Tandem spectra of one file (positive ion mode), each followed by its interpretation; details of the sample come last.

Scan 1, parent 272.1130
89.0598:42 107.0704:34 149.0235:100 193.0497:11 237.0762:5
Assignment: Fragments: 193.0497 C10H9O4+, 149.0235 C8H5O3+, 107.0704 C4H11O3+, 89.0598 C4H9O2+. Composition C12H18NO6+; not identified further. Class: Benzene and substituted derivatives. Estimated probability 1.00. tR 269 s.

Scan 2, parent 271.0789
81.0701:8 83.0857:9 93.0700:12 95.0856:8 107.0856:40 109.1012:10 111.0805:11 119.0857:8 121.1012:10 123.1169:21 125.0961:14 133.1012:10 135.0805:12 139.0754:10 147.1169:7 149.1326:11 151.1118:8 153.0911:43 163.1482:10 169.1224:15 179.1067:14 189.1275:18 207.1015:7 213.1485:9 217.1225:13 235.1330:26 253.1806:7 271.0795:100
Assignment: Likely formula C10H16O7 ([M+Na]+, ion C10H16NaO7+). Class: Carboxylic acids and derivatives. This ion alone may not settle the call. Estimated probability 0.92. tR 273 s.

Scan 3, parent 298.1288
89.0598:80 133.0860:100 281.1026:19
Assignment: Likely formula C14H16O6 ([M+NH4]+, ion C14H20NO6+). Estimated probability 0.74. tR 374 s.
Possible structures for C14H16O6 [M+NH4]+ (probability): O=C1OCCOCCOCCOC(=O)c2ccccc21 (in silico): 0.13; O=C1OCCOCCOCCOC(=O)c2cccc1c2: 0.08; O=C1OCCOCCOCCOC(=O)c2ccc1cc2: 0.04; other: 0.75

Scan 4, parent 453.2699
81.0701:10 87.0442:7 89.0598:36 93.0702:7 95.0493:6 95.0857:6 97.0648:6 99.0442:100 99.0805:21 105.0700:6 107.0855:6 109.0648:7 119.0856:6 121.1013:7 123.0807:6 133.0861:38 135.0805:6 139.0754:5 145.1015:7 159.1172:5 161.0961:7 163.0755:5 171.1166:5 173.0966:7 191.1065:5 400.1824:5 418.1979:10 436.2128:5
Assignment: Composition C21H41O10+; not identified further. This ion alone may not settle the call. Estimated probability 0.92. tR 391 s.

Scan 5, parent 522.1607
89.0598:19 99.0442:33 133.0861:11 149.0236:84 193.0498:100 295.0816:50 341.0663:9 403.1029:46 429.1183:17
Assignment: Assigned ions: 403.1029 C20H19O9+, 295.0816 C14H15O7+, 193.0498 C10H9O4+, 149.0236 C8H5O3+. Likely formula C24H24O12 ([M+NH4]+, ion C24H28NO12+). Estimated probability 0.99. tR 457 s.

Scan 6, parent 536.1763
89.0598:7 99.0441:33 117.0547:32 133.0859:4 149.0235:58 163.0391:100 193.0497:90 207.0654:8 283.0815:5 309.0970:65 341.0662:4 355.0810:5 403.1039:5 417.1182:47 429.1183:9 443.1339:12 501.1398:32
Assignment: Assigned ions: 417.1182 C21H21O9+, 309.0970 C15H17O7+, 193.0497 C10H9O4+, 163.0391 C9H7O3+, 149.0235 C8H5O3+, 99.0441 C5H7O2+. Likely formula C25H26O12 ([M+NH4]+, ion C25H30NO12+). Class: Carboxylic acids and derivatives. Estimated probability 0.99. tR 523 s.

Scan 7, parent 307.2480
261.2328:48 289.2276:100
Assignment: No confident match or formula. tR 560 s.

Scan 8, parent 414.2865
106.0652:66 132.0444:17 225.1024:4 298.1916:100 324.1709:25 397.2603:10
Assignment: Assigned ions: 397.2603 C23H33N4O2+, 298.1916 C18H24N3O+, 225.1024 C14H13N2O+, 132.0444 C8H6NO+, 106.0652 C7H8N+. Likely formula C23H32N4O2 ([M+NH4]+, ion C23H36N5O2+). Class: Benzene and substituted derivatives. Estimated probability 0.97. tR 576 s.
Possible structures for C23H32N4O2 [M+NH4]+ (probability): CCCCNC(=O)Nc1ccc(Cc2ccc(NC(=O)NCCCC)cc2)cc1: 0.47; CC(C)CNC(=O)Nc1ccc(Cc2ccc(NC(=O)NCC(C)C)cc2)cc1: 0.16; other: 0.37

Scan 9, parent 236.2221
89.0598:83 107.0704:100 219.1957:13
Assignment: Peaks explained: 219.1957 C12H27O3+, 107.0704 C4H11O3+. Likely formula C12H26O3 ([M+NH4]+, ion C12H30NO3+). Class: Organooxygen compounds. Estimated probability 0.96. tR 577 s.
Possible structures for C12H26O3 [M+NH4]+ (probability): 2-(2-octoxyethoxy)ethanol, CCCCCCCCOCCOCCO: 0.42; 1-methoxy-3-octoxypropan-2-ol, CCCCCCCCOCC(O)COC: 0.04; other: 0.54

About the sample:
Source given for the study: environmental samples
Mass spectrometer: Q Exactive
Study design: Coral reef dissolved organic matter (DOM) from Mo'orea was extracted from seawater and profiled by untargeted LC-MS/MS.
Material: seawater DOM (PPL extract)
Method: Q Exactive LC-MS/MS, PPL extract
Setting: coral reef, Mo'orea
Dataset: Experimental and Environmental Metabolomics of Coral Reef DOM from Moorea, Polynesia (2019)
